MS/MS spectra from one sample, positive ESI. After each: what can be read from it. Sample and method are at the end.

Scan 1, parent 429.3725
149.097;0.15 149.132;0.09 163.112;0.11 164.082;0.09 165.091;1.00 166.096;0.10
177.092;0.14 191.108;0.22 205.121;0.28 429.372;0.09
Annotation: Composition C29H49O2+; not identified further. Likely class: Prenol lipids. Confidence 0.98. Eluted at 586 s.
Ranked candidates for C29H48O2 [M+H]+: 0.26 Cc1c(C)c2c(c(C)c1O)CCC(C)(C=CCC(C)CCCC(C)CCCC(C)C)O2 | 0.74 something else
Annotated peaks: 149.132 C11H17+ | 163.112 C11H15O+ | 165.091 C10H13O2+ | 177.092 C11H13O2+ | 205.121 C13H17O2+ | 429.372 precursor

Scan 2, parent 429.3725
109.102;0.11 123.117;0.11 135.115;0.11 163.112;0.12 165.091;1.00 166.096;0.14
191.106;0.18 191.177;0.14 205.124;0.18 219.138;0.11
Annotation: Composition C29H49O2+; not identified further. Confidence 0.98. Eluted at 587 s.
Annotated peaks: 109.102 C8H13+ | 123.117 C9H15+ | 163.112 C11H15O+ | 165.091 C10H13O2+ | 191.106 C12H15O2+ | 219.138 C14H19O2+

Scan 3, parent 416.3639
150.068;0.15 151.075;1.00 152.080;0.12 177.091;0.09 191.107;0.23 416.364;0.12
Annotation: No confident match or formula. Eluted at 565 s.

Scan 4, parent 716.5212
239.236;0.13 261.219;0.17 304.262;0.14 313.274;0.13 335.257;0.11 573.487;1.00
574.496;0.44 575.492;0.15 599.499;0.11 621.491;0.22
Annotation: Composition C39H75NO8P+; not identified further. Likely class: Glycerophospholipids. Confidence 0.99. Eluted at 602 s.
Annotated peaks: 239.236 C16H31O+ | 313.274 C19H37O3+ | 335.257 C21H35O3+ | 573.487 C37H65O4+ | 574.496 C33H69NO4P+ | 621.491 C37H68NO4P+•

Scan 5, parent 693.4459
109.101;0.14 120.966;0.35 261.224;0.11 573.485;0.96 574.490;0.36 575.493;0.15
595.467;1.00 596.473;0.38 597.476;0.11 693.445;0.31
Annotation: [M+Na]+ of PA 34:3, C37H67O8P. Confidence 0.93. Eluted at 632 s.
Annotated peaks: 109.101 C8H13+ | 573.485 C35H66NaO4+ | 595.467 C37H64NaO4+ loss of H3PO4 | 693.445 precursor

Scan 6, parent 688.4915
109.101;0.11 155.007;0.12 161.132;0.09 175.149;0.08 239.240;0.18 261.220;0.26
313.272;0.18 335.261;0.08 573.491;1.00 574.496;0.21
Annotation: Composition C37H71NO8P+; not identified further. Likely class: Glycerophospholipids. Confidence 0.98. Eluted at 612 s.
Annotated peaks: 109.101 C8H13+ | 161.132 C12H17+ | 175.149 C13H19+ | 261.220 C18H29O+ | 313.272 C19H37O3+

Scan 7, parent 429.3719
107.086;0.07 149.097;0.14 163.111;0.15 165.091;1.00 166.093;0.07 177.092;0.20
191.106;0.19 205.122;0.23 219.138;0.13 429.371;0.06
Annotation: Composition C29H49O2+; not identified further. Likely class: Prenol lipids. Confidence 0.96. Eluted at 597 s.
Annotated peaks: 107.086 C8H11+ | 149.097 C10H13O+ | 163.111 C11H15O+ | 165.091 C10H13O2+ | 177.092 C11H13O2+ | 191.106 C12H15O2+ | 205.122 C13H17O2+ | 219.138 C14H19O2+ | 429.371 precursor

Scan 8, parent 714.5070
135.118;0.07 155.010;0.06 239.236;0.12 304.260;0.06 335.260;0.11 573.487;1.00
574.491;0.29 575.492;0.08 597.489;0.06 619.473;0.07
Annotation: PE 34:3, C39H72NO8P, [M+H]+; phosphatidylethanolamine by its class-specific fragments. Eluted at 588 s.
Annotated peaks: 155.010 C3H8O5P+ | 239.236 C16H31O+ | 335.260 C24H33N+• | 573.487 C37H65O4+

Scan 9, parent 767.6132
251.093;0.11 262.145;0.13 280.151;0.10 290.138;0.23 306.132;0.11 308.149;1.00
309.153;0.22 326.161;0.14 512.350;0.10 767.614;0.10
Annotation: Unknown. Eluted at 565 s.

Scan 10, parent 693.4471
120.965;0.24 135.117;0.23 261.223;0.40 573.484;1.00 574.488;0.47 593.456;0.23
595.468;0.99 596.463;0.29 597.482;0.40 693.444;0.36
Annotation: [M+Na]+ of PA 34:3, C37H67O8P. Confidence 0.91. Eluted at 591 s.
Annotated peaks: 135.117 C10H15+ | 573.484 C35H66NaO4+ | 595.468 C37H64NaO4+ loss of H3PO4 | 693.444 precursor

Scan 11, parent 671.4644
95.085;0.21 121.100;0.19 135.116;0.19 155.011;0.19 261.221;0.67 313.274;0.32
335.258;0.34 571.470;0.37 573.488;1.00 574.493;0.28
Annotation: [M+H]+ of PA 34:3, C37H67O8P. Confidence 0.90. Eluted at 587 s.
Annotated peaks: 95.085 C7H11+ | 135.116 C10H15+ | 155.011 C3H8O5P+ | 261.221 C18H29O+ | 313.274 C19H37O3+ | 335.258 C21H35O3+ | 571.470 C37H63O4+ loss of H5O4P | 573.488 C37H65O4+ loss of H3PO4

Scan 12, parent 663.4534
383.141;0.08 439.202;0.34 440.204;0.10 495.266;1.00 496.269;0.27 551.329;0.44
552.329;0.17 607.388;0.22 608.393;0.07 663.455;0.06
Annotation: Neutral formula C42H63O4P ([M+H]+); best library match Tris(2,4-di-tert-butylphenyl)phosphate, SMILES CC(C)(C)c1ccc(OP(=O)(Oc2ccc(C(C)(C)C)cc2C(C)(C)C)Oc2ccc(C(C)(C)C)cc2C(C)(C)C)c(C(C)(C)C)c1. Belongs to Organic acids and derivatives > Organic phosphoric acids and derivatives. Eluted at 616 s.
Annotated peaks: 383.141 C22H24O4P+ | 439.202 C26H32O4P+ | 495.266 C30H40O4P+ | 551.329 C34H48O4P+ | 607.388 C38H56O4P+ loss of C4H8 | 663.455 precursor

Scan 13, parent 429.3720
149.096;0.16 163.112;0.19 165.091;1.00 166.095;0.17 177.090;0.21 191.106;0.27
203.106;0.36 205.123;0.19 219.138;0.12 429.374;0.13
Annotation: Composition C29H49O2+; not identified further. Confidence 0.99. Eluted at 573 s.
Annotated peaks: 149.096 C10H13O+ | 163.112 C11H15O+ | 165.091 C10H13O2+ | 177.090 C11H13O2+ | 191.106 C12H15O2+ | 203.106 C13H15O2+ | 205.123 C13H17O2+ | 219.138 C14H19O2+ | 429.374 precursor

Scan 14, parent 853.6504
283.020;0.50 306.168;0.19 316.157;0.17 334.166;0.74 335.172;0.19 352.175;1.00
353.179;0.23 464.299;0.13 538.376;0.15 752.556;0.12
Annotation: Not annotated. Eluted at 561 s.

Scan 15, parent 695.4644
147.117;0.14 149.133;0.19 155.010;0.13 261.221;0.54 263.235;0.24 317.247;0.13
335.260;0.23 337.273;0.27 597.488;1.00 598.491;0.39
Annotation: Likely formula C39H67O8P ([M+H]+, ion C39H68O8P+). Likely class: Glycerophospholipids. Confidence 0.95. Eluted at 567 s.
Annotated peaks: 147.117 C11H15+ | 149.133 C11H17+ | 155.010 C3H8O5P+ | 261.221 C18H29O+ | 317.247 C21H33O2+ | 337.273 C21H37O3+ | 597.488 C39H65O4+ loss of H3PO4

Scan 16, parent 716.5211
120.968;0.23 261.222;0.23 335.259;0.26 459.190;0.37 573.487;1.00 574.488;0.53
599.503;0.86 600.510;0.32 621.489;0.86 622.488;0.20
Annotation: Composition C39H75NO8P+; not identified further. Likely class: Glycerophospholipids. Confidence 0.91. Eluted at 633 s.
Ranked candidates for C39H71O8P [M+NH4]+: 0.30 CCC=CCC=CCC=CCCCCCCCC(=O)OC(COC(=O)CCCCCCCCCCCCCCC)COP(=O)(O)OCC | 0.03 CCC=CCC=CCC=CCCCCCCCC(=O)OCC(COP(=O)(O)OCC)OC(=O)CCCCCCCCCCCCCCC (in silico) | 0.67 something else
Annotated peaks: 120.968 C2H2O4P+ | 261.222 C18H29O+ | 335.259 C21H35O3+ | 573.487 C37H65O4+ | 600.510 C35H71NO4P+ | 621.489 C37H68NO4P+•

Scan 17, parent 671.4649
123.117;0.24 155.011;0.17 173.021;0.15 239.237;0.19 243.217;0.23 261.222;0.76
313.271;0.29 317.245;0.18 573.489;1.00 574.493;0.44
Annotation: Likely formula C37H67O8P ([M+H]+, ion C37H68O8P+). Likely class: Glycerophospholipids. Confidence 0.93. Eluted at 608 s.
Annotated peaks: 123.117 C9H15+ | 155.011 C3H8O5P+ | 173.021 C3H10O6P+ | 239.237 C16H31O+ | 261.222 C18H29O+ | 573.489 C37H65O4+ loss of H3PO4

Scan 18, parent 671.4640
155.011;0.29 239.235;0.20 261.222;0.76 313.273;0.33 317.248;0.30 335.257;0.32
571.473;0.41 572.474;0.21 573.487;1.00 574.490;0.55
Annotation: [M+H]+ of PA 34:3, C37H67O8P. Confidence 0.91. Eluted at 588 s.
Annotated peaks: 261.222 C18H29O+ | 313.273 C19H37O3+ | 317.248 C21H33O2+ | 335.257 C21H35O3+ | 571.473 C37H63O4+ loss of H5O4P | 573.487 C37H65O4+ loss of H3PO4

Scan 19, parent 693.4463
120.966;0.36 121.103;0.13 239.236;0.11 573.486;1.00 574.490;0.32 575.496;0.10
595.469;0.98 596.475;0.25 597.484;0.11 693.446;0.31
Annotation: [M+Na]+ of PA 34:3, C37H67O8P. Confidence 0.95. Eluted at 615 s.
Annotated peaks: 239.236 C16H31O+ | 573.486 C35H66NaO4+ | 595.469 C37H64NaO4+ loss of H3PO4 | 597.484 C37H66NaO4+ loss of HO4P | 693.446 precursor

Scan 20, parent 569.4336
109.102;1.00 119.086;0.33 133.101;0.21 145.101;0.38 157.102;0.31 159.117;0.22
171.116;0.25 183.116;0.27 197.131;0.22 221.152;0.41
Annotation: Composition C40H57O2+; not identified further. Likely class: Prenol lipids. Confidence 1.00. Eluted at 559 s.
Annotated peaks: 109.102 C8H13+ | 119.086 C9H11+ | 133.101 C10H13+ | 145.101 C11H13+ | 159.117 C12H15+ | 171.116 C13H15+ | 183.116 C14H15+ | 221.152 C14H21O2+

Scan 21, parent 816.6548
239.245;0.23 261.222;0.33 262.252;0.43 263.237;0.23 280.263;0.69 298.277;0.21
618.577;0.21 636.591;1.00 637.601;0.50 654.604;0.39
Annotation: Likely formula C46H89NO10 ([M+H]+, ion C46H90NO10+). Likely class: Sphingolipids. Confidence 0.96. Eluted at 595 s.
Annotated peaks: 261.222 C18H29O+ | 262.252 C18H32N+ | 263.237 C18H31O+ | 280.263 C18H34NO+ | 636.591 C40H78NO4+ | 654.604 C40H80NO5+

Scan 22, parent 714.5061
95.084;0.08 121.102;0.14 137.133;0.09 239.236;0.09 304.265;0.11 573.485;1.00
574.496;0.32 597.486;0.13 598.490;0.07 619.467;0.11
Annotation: phosphatidylethanolamine; PE 34:3; C39H72NO8P; [M+H]+. Eluted at 581 s.
Annotated peaks: 121.102 C9H13+ | 137.133 C10H17+ | 239.236 C16H31O+ | 573.485 C37H65O4+ | 574.496 C33H69NO4P+ | 619.467 C34H68O7P+ loss of C5H5NO

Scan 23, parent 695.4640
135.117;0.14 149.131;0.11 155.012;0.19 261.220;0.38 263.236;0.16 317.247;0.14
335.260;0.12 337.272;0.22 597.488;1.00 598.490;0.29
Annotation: Likely formula C39H67O8P ([M+H]+, ion C39H68O8P+). Likely class: Glycerophospholipids. Confidence 0.95. Eluted at 566 s.
Annotated peaks: 135.117 C10H15+ | 261.220 C18H29O+ | 263.236 C18H31O+ | 317.247 C21H33O2+ | 337.272 C21H37O3+ | 597.488 C39H65O4+ loss of H3PO4

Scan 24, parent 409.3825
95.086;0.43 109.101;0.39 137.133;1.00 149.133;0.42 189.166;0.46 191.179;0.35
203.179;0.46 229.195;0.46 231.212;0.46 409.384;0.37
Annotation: Composition C30H49+; not identified further. Confidence 0.96. Eluted at 583 s.
Annotated peaks: 95.086 C7H11+ | 109.101 C8H13+ | 137.133 C10H17+ | 149.133 C11H17+ | 191.179 C14H23+ | 203.179 C15H23+ | 229.195 C17H25+ | 231.212 C17H27+ | 409.384 precursor

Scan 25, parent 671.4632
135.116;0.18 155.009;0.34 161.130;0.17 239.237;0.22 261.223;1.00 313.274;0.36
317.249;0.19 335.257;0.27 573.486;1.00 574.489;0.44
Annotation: Likely formula C37H67O8P ([M+H]+, ion C37H68O8P+). Likely class: Glycerophospholipids. Confidence 0.95. Eluted at 612 s.
Annotated peaks: 135.116 C10H15+ | 239.237 C16H31O+ | 313.274 C19H37O3+ | 317.249 C21H33O2+ | 335.257 C21H35O3+ | 573.486 C37H65O4+ loss of H3PO4

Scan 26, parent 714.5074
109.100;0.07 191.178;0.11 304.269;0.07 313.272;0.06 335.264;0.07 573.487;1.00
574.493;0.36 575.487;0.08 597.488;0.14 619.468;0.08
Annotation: PE 34:3, C39H72NO8P, [M+H]+; phosphatidylethanolamine by its class-specific fragments. Eluted at 586 s.
Annotated peaks: 191.178 C14H23+ | 313.272 C19H37O3+ | 573.487 C37H65O4+ | 619.468 C34H68O7P+ loss of C5H5NO

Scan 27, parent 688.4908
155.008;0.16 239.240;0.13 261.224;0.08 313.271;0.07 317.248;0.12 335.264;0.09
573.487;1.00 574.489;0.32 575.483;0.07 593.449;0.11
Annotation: Composition C37H71NO8P+; not identified further. Likely class: Glycerophospholipids. Confidence 0.97. Eluted at 606 s.
Annotated peaks: 317.248 C21H33O2+

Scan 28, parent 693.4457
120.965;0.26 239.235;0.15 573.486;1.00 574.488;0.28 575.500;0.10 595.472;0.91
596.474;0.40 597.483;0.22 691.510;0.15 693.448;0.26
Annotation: [M+Na]+ of PA 34:3, C37H67O8P. Confidence 0.93. Eluted at 600 s.
Annotated peaks: 573.486 C35H66NaO4+ | 595.472 C37H64NaO4+ loss of H3PO4 | 597.483 C37H66NaO4+ loss of HO4P | 693.448 precursor

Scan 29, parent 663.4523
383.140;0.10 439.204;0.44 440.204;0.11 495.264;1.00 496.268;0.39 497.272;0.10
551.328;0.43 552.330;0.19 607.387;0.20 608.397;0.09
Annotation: Putatively Tris(2,4-di-tert-butylphenyl)phosphate (C42H63O4P, [M+H]+): CC(C)(C)c1ccc(OP(=O)(Oc2ccc(C(C)(C)C)cc2C(C)(C)C)Oc2ccc(C(C)(C)C)cc2C(C)(C)C)c(C(C)(C)C)c1. (Organic acids and derivatives > Organic phosphoric acids and derivatives). Eluted at 619 s.
Annotated peaks: 383.140 C22H24O4P+ | 439.204 C26H32O4P+ | 495.264 C30H40O4P+ | 551.328 C34H48O4P+

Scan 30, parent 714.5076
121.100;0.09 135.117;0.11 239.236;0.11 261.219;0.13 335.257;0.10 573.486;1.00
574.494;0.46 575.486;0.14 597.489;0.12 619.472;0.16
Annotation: Fragments are those of a phosphatidylethanolamine. Mass fits PE 34:3, C39H72NO8P, as [M+H]+. Eluted at 580 s.
Annotated peaks: 135.117 C10H15+ | 239.236 C16H31O+ | 335.257 C21H35O3+ | 573.486 C37H65O4+ | 574.494 C33H69NO4P+

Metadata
Organism or sample type: Acer (maple)
Instrument: maXis
Study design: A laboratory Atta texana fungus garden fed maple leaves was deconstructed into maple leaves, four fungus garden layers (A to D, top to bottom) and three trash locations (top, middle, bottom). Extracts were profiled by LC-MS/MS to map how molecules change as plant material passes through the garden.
Material: maple leaves
Method: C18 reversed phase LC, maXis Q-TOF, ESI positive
Extract: dichloromethane-methanol (2:1)
Project: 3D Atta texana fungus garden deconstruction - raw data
